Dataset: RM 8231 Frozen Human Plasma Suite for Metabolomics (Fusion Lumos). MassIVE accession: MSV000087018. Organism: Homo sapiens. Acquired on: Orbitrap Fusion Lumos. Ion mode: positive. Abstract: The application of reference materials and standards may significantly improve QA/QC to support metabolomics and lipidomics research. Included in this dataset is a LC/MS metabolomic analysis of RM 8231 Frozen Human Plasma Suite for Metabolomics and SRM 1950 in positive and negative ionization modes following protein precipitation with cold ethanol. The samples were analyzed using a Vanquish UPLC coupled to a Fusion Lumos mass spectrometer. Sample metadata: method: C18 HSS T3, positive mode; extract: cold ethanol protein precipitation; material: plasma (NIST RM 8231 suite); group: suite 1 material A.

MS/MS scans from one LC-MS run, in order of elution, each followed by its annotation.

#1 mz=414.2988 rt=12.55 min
(76.0388,999) = C2H6NO2+
(414.2986,907) = C26H40NO3+ precursor
(339.2668,798) = C24H35O+
(201.1629,655) = C15H21+
(215.1785,550) = C16H23+
(321.2564,533)
(158.0804,474) = C7H12NO3+
(175.1473,435) = C13H19+
(161.1318,425) = C12H17+
(147.1161,415) = C11H15+
(81.0694,369) = C6H9+
(135.1161,360) = C10H15+
(121.1005,350) = C9H13+
(95.0850,342) = C7H11+
(133.1005,335) = C10H13+
(107.0849,330) = C8H11+
(149.1317,328) = C11H17+
(159.1161,296) = C12H15+
(119.0849,257) = C9H11+
(109.1006,250) = C8H13+
(177.1266,245) = C12H17O+
(189.1630,242) = C14H21+
Result: The ion is C26H40NO3+. Likely class: Steroids and steroid derivatives.

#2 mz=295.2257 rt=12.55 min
(295.2262,999) = C18H31O3+ precursor
(277.2149,841) = C18H29O2+
(81.0692,716) = C6H9+
(67.0537,708) = C5H7+
(55.0538,644) = C4H7+
(93.0691,622) = C7H9+
(95.0848,570) = C7H11+
(71.0849,546) = C5H11+
(69.0693,494) = C5H9+
(107.0846,434) = C8H11+
(95.0483,429) = C6H7O+
(151.1109,399) = C10H15O+
(109.1004,388) = C8H13+
(79.0535,378) = C6H7+
(165.1263,369) = C11H17O+
(97.1004,358) = C7H13+
(83.0848,345) = C6H11+
(121.1003,269) = C9H13+
(57.0694,249) = C4H9+
(99.0797,248) = C6H11O+
(81.0328,238) = C5H5O+
(133.1004,217) = C10H13+
Result: The ion is C18H31O3+.

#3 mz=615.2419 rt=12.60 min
(301.1170,999) = C16H17N2O4+
(241.0958,539) = C14H13N2O2+
(329.1119,409) = C17H17N2O5+
(299.1379,304)
(524.2035,260) = C32H30NO6+
(283.1063,256) = C16H15N2O3+
(255.1117,208) = C15H15N2O2+
(597.2325,199)
(327.1326,193) = C18H19N2O4+
(615.2428,171) = C33H35N4O8+ precursor
(287.1379,131) = C16H19N2O3+
(297.1220,109) = C17H17N2O3+
(313.1515,102) = C18H21N2O3+
(555.2220,96)
(228.0884,89)
(229.0959,86) = C13H13N2O2+
(227.1166,85) = C14H15N2O+
(537.2112,78)
(289.1170,76) = C15H17N2O4+
(202.0827,71)
(542.2148,67) = C32H32NO7+
(285.1221,64) = C16H17N2O3+
Result: C33H35N4O8+; most likely C33H34N4O8 as [M+H]+. No structure assigned. Likely class: Tetrapyrroles and derivatives.

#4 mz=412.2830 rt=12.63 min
(337.2512,999) = C24H33O+
(412.2826,867) = C26H38NO3+ precursor
(76.0388,661) = C2H6NO2+
(319.2407,585) = C24H31+
(209.1316,430) = C16H17+
(158.0804,388) = C7H12NO3+
(213.1629,347) = C16H21+
(227.1420,334) = C16H19O+
(199.1472,280) = C15H19+
(227.1785,254) = C17H23+
(159.1160,228) = C12H15+
(107.0849,208) = C8H11+
(241.1940,176) = C18H25+
(211.1472,170) = C16H19+
(133.1004,160) = C10H13+
(225.1628,160) = C17H21+
(81.0694,158) = C6H9+
(185.1317,153) = C14H17+
(295.2412,151)
(95.0849,150) = C7H11+
(145.1005,144) = C11H13+
(157.1004,143) = C12H13+
Result: The ion is C26H38NO3+. Likely class: Steroids and steroid derivatives. Possibly formed in the source.

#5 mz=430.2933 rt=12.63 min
(337.2512,999) = C24H33O+
(412.2831,941)
(76.0386,749) = C2H6NO2+
(319.2407,618) = C24H31+
(209.1312,530) = C16H17+
(158.0801,423) = C7H12NO3+
(227.1418,399) = C16H19O+
(213.1625,393) = C16H21+
(199.1470,352) = C15H19+
(98.9833,308)
(159.1158,285) = C12H15+
(107.0847,233) = C8H11+
(227.1784,220) = C17H23+
(225.1630,209) = C17H21+
(211.1472,198) = C16H19+
(95.0847,186) = C7H11+
(185.1311,175) = C14H17+
(145.1003,167) = C11H13+
(81.0692,162) = C6H9+
(135.1159,150) = C10H15+
(91.0563,145)
(147.1164,145) = C11H15+
Result: The ion is C26H40NO4+. Likely class: Steroids and steroid derivatives.

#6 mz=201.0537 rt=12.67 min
(115.0536,999) = C9H7+
(201.0538,732) = C12H9O3+ precursor
(143.0485,436) = C10H7O+
(171.0434,230) = C11H7O2+
(159.0434,68)
(173.0590,62) = C11H9O2+
(117.0694,33) = C9H9+
(108.9586,27)
(145.0643,24)
(103.0537,24) = C8H7+
(106.9430,21)
Result: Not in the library, but it fragments like 1-hydroxy-2-naphthoic acid (O=C(O)c1ccc2ccccc2c1O) offset by +12.0000 = +C. 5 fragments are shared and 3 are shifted. That gives C12H8O3 ([M+H]+). The formula is firmer than the structure.

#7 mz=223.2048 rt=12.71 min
(79.0535,999) = C6H7+
(167.0329,412)
(149.0225,371)
(209.0104,362)
(107.0848,308) = C8H11+
(93.0691,270) = C7H9+
(121.1007,262) = C9H13+
(57.0694,216) = C4H9+
(95.0851,209) = C7H11+
(211.0268,197)
(105.0327,194)
(81.0693,184) = C6H9+
(223.2038,181) = C15H27O+ precursor
(123.0432,179)
(195.0647,152)
(181.0999,149)
(55.0539,142) = C4H7+
(135.1162,132) = C10H15+
(121.0635,129)
(67.0539,127) = C5H7+
(131.0848,124)
(73.0641,120) = C4H9O+
Result: C15H27O+; most likely C15H26O as [M+H]+. No structure assigned.
Possible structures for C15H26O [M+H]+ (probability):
  nerolidol, C=CC(C)(O)CCC=C(C)CCC=C(C)C: 0.10
  Bisabolol, CC(C)=CCCC(C)(O)C1CC=C(C)CC1: 0.06
  something else: 0.84

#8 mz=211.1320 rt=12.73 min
(151.1109,999) = C10H15O+
(95.0848,250) = C7H11+
(81.0692,188) = C6H9+
(109.1005,174) = C8H13+
(169.1001,127)
(109.0640,126) = C7H9O+
(55.0538,124) = C4H7+
(57.0694,120) = C4H9+
(69.0692,105) = C5H9+
(123.1159,99) = C9H15+
(67.0536,94) = C5H7+
(123.0798,91) = C8H11O+
(133.1002,85) = C10H13+
(71.0849,72) = C5H11+
(165.1264,68) = C11H17O+
(105.0695,63) = C8H9+
(95.0485,61) = C6H7O+
(196.1243,61)
(70.0646,57)
(71.0482,47) = C4H7O+
(167.0548,46)
(153.0685,45)
Result: The ion is C12H19O3+.

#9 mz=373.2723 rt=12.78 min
(355.2617,999) = C24H35O2+
(91.0566,658)
(359.0273,516)
(105.0718,290)
(373.2705,177) = C24H37O3+ precursor
(199.1467,172) = C15H19+
(159.1160,129) = C12H15+
(360.0280,128)
(107.0513,122)
(147.1164,115) = C11H15+
(227.1774,109) = C17H23+
(337.2490,107) = C24H33O+
(73.0463,107)
(161.1312,107) = C12H17+
(107.0845,105) = C8H11+
(213.1622,94) = C16H21+
(245.1525,94) = C16H21O2+
(95.0849,89) = C7H11+
(342.9938,87)
(119.0847,87) = C9H11+
(273.1853,78)
(287.0096,73)
Result: The ion is C24H37O3+. Likely class: Steroids and steroid derivatives.

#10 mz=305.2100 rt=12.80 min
(263.1994,999) = C17H27O2+
(235.1681,280) = C15H23O2+
(305.2105,257) = C19H29O3+ precursor
(57.0693,214) = C4H9+
(219.1733,158) = C15H23O+
(217.1578,149) = C15H21O+
(179.1059,75) = C11H15O2+
(232.1809,61)
(79.0536,47) = C6H7+
(263.2315,46)
(81.0692,46) = C6H9+
(147.0439,39)
(119.0850,37)
(205.8582,35)
(233.1892,35)
(274.1176,33)
(95.0847,31)
(196.8040,31)
(206.9863,29)
(172.8437,28)
Result: The ion is C19H29O3+.

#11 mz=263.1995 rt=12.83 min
(161.0954,999) = C11H13O+
(57.0694,311) = C4H9+
(231.1738,273)
(175.1110,270) = C12H15O+
(105.0691,190) = C8H9+
(133.1004,135) = C10H13+
(107.0848,70) = C8H11+
(91.0537,60) = C7H7+
(147.0794,57) = C10H11O+
(147.1161,51) = C11H15+
(160.0876,47)
(119.0847,44) = C9H11+
(93.0692,43) = C7H9+
(133.0640,40)
(67.0536,40)
(121.0641,38)
(81.0692,36)
(95.0850,34)
(79.0535,32)
(263.2000,30) = C17H27O2+ precursor
(55.0538,24)
(97.1003,24)
Result: The ion is C17H27O2+.

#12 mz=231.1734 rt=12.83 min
(161.0951,999) = C11H13O+
(57.0694,631) = C4H9+
(105.0690,617) = C8H9+
(91.0534,344) = C7H7+
(133.1001,335) = C10H13+
(231.1729,311) = C16H23O+ precursor
(107.0847,264) = C8H11+
(55.0539,194) = C4H7+
(119.0846,193) = C9H11+
(175.1112,181) = C12H15O+
(147.0799,143) = C10H11O+
(79.0536,141) = C6H7+
(93.0690,126) = C7H9+
(147.1161,117) = C11H15+
(131.0848,116) = C10H11+
(129.0686,102) = C10H9+
(69.0695,100) = C5H9+
(146.0718,92)
(160.0878,88)
(81.0693,85) = C6H9+
(121.0638,81) = C8H9O+
(173.0953,76) = C12H13O+
Result: The ion is C16H23O+. May be an in-source fragment of 11.

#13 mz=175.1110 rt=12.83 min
(175.1108,999) = C12H15O+ precursor
(160.0873,372) = C11H12O+•
(119.0846,334) = C9H11+
(105.0690,301) = C8H9+
(145.0638,200) = C10H9O+
(121.0639,191) = C8H9O+
(91.0534,188) = C7H7+
(147.0796,160) = C10H11O+
(147.1158,144) = C11H15+
(146.0718,119) = C10H10O+•
(133.1003,114) = C10H13+
(142.0768,111) = C11H10+•
(157.0997,109) = C12H13+
(133.0639,103) = C9H9O+
(117.0689,75) = C9H9+
(129.0688,75) = C10H9+
(55.0537,71) = C4H7+
(79.0535,62) = C6H7+
(146.9935,56)
(98.9589,48)
(81.0692,45) = C6H9+
(161.0085,41)
Result: The ion is C12H15O+. Co-elutes with 11, which gives this ion as a fragment: possibly formed in the source.

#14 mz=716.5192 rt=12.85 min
(575.5011,999) = C37H67O4+
(95.0847,534) = C7H11+
(81.0691,519) = C6H9+
(67.0536,390) = C5H7+
(71.0849,314) = C5H11+
(57.0694,310) = C4H9+
(109.1002,242) = C8H13+
(83.0848,214) = C6H11+
(85.1005,209) = C6H13+
(123.1159,189) = C9H15+
(306.2777,133) = C20H36NO+
(69.0693,130) = C5H9+
(55.0537,129) = C4H7+
(263.2357,127) = C18H31O+
(184.0718,118) = C5H15NO4P+
(239.2353,112) = C16H31O+
(97.1000,71) = C7H13+
(313.2719,66) = C19H37O3+
(93.0695,66) = C7H9+
(79.0536,66) = C6H7+
(107.0848,66) = C8H11+
(163.1467,56) = C12H19+
Result: The ion is C39H75NO8P+. Likely class: Glycerophospholipids.

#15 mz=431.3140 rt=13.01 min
(165.0902,999) = C10H13O2+
(97.0643,846) = C6H9O+
(395.2925,561) = C27H39O2+
(177.1267,453) = C12H17O+
(431.3131,268) = C27H43O4+ precursor
(367.2982,240)
(95.0850,207) = C7H11+
(413.3033,179) = C27H41O3+
(97.1007,169) = C7H13+
(269.1888,168) = C19H25O+
(109.1006,165) = C8H13+
(377.2823,164) = C27H37O+
(164.0824,164) = C10H12O2+•
(166.0939,163)
(81.0695,150) = C6H9+
(69.0696,132) = C5H9+
(149.0954,131) = C10H13O+
(159.1161,126) = C12H15+
(147.1161,115) = C11H15+
(297.2204,114)
(107.0850,114) = C8H11+
(121.1008,112) = C9H13+
Result: The ion is C27H43O4+. Likely class: Steroids and steroid derivatives.

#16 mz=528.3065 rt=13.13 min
(387.2880,999)
(62.0594,602) = C2H8NO+
(104.1060,445)
(67.0536,270) = C5H7+
(81.0691,257) = C6H9+
(93.0689,240) = C7H9+
(86.0955,231)
(91.0533,214) = C7H7+
(79.0534,195) = C6H7+
(95.0846,176) = C7H11+
(105.0688,168) = C8H9+
(356.2921,159) = C24H38NO+
(98.9831,146) = H4O4P+
(119.0846,144) = C9H11+
(131.0843,133) = C10H11+
(107.0846,129) = C8H11+
(121.1001,126) = C9H13+
(133.1000,126) = C10H13+
(145.1001,96) = C11H13+
(159.1158,92) = C12H15+
(55.0537,84) = C4H7+
(117.0691,81) = C9H9+
Result: LPE 22:5, C27H46NO7P, [M+H]+; lysophosphatidylethanolamine by its class-specific fragments.

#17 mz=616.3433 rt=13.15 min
(313.2720,999) = C19H37O3+
(86.0591,199) = C4H8NO+
(152.0692,138) = C8H10NO2+
(170.0796,95) = C8H12NO3+
(140.0694,83) = C7H10NO2+
(188.0903,75) = C8H14NO4+
(57.0693,73) = C4H9+
(110.0589,72) = C6H8NO+
(97.0273,59) = C5H5O2+
(122.0590,59) = C7H8NO+
(104.1061,51) = C5H14NO+
(71.0848,49) = C5H11+
(262.2507,47) = C18H32N+
(532.3018,35)
(85.0276,33)
(124.0749,33)
(134.0587,32)
(85.1003,32)
(86.0958,31)
(514.2874,31)
(81.0690,30)
(95.0849,30)
Result: C27H55NO12P+; most likely C27H54NO12P as [M+H]+. No structure assigned. Likely class: Glycerophospholipids.

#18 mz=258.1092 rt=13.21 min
(104.1062,999) = C5H14NO+
(124.9990,231) = C2H6O4P+
(86.0957,168) = C5H12N+
(184.0725,149) = C5H15NO4P+
(60.0803,74) = C3H10N+
(258.1096,59) = C8H21NO6P+ precursor
Result: The ion is C8H21NO6P+. Likely class: Glycerophospholipids.

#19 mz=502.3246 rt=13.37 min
(104.1060,999) = C5H14NO+
(443.2506,779) = C21H41NaO6P+
(86.0955,393) = C5H12N+
(502.3250,255) = C24H50NNaO6P+ precursor
(146.9806,55) = C2H5NaO4P+
(163.0142,48)
(124.9987,36)
(71.0722,26)
(299.0595,25)
Result: The ion is C24H50NNaO6P+. Likely class: Glycerophospholipids.

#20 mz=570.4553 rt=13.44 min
(89.0591,999) = C4H9O2+
(133.0852,620) = C6H13O3+
(104.1063,510)
(511.2762,186)
(177.1112,182) = C8H17O4+
(371.2257,158) = C16H35O9+
(86.0959,110)
(146.9809,106)
(184.0724,31)
(87.0435,31)
(365.3041,24)
(107.0697,23)
(283.1731,22)
(327.1997,22)
(221.1373,20)
Result: The ion is C29H64NO9+. Likely class: Organooxygen compounds.

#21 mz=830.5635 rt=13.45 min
(146.9810,999) = C2H5NaO4P+
(184.0725,778)
(86.0958,716) = C5H12N+
(647.4980,507)
(71.0725,100)
(95.0849,99) = C7H11+
(67.0538,94) = C5H7+
(339.2882,92)
(81.0693,92) = C6H9+
(124.9991,85)
(185.0759,85)
(771.4893,80) = C43H73NaO8P+
(69.0694,76) = C5H9+
(91.0536,72) = C7H7+
(55.0539,63) = C4H7+
(93.0692,61) = C7H9+
(79.0537,59) = C6H7+
(83.0850,54) = C6H11+
(625.5159,51) = C41H69O4+
(121.1003,49) = C9H13+
(97.1005,49) = C7H13+
(119.0848,47) = C9H11+
Result: C46H82NNaO8P+; most likely C46H82NO8P as [M+Na]+. No structure assigned. Likely class: Glycerophospholipids.

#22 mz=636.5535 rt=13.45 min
(339.2880,999) = C21H39O3+
(337.2724,845)
(95.0848,561) = C7H11+
(81.0692,537) = C6H9+
(67.0536,413) = C5H7+
(601.5170,377)
(83.0848,312) = C6H11+
(69.0693,309) = C5H9+
(109.1003,281) = C8H13+
(55.0538,239) = C4H7+
(97.1003,239) = C7H13+
(184.0723,226)
(135.1159,183) = C10H15+
(93.0691,172) = C7H9+
(123.1158,170) = C9H15+
(121.1001,156) = C9H13+
(107.0847,139) = C8H11+
(79.0535,117) = C6H7+
(57.0694,108) = C4H9+
(57.0329,99) = C3H5O+
(71.0849,97) = C5H11+
(265.2520,92)
Result: diacylglycerol; DG 18:1_18:2; C39H70O5; [M+NH4]+.

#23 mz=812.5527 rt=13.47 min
(184.0724,999)
(146.9808,358) = C2H5NaO4P+
(86.0957,350) = C5H12N+
(185.0757,105)
(124.9990,83)
(279.2676,68)
(629.4904,65)
(81.0691,58) = C6H9+
(71.0723,47)
(753.4825,47)
(67.0536,45) = C5H7+
(95.0848,42) = C7H11+
(69.0693,38)
(79.0536,37)
(69.0329,33)
(60.0802,32)
(93.0690,30)
(186.0768,27)
(97.0640,26)
(55.0538,25)
(104.1061,25)
(109.1003,23)
Result: The ion is C46H80NNaO7P+. Likely class: Glycerophospholipids.

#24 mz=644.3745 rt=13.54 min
(341.3033,999) = C21H41O3+
(86.0591,215) = C4H8NO+
(152.0694,119) = C8H10NO2+
(140.0694,113) = C7H10NO2+
(57.0693,91) = C4H9+
(188.0903,84) = C8H14NO4+
(170.0800,84) = C8H12NO3+
(122.0590,73) = C7H8NO+
(71.0847,69) = C5H11+
(110.0589,69) = C6H8NO+
(184.0721,68) = C5H15NO4P+
(97.0274,65) = C5H5O2+
(95.0845,46) = C7H11+
(85.1002,46) = C6H13+
(134.0590,39)
(58.0646,37)
(62.0594,35)
(124.0747,34)
(81.0690,31)
(83.0846,29)
(220.0358,27)
(67.0536,24)
Result: The ion is C29H59NO12P+. Likely class: Glycerophospholipids.

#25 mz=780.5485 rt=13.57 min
(184.0724,999)
(146.9808,242) = C2H5NaO4P+
(86.0957,225) = C5H12N+
(124.9990,70)
(597.4859,65)
(81.0692,30)
(60.0803,26)
(95.0847,25)
(71.0723,24)
(104.1062,22)
(575.5042,22)
Result: The ion is C42H80NNaO8P+. Likely class: Glycerophospholipids. Another ion of the same compound would help confirm this.
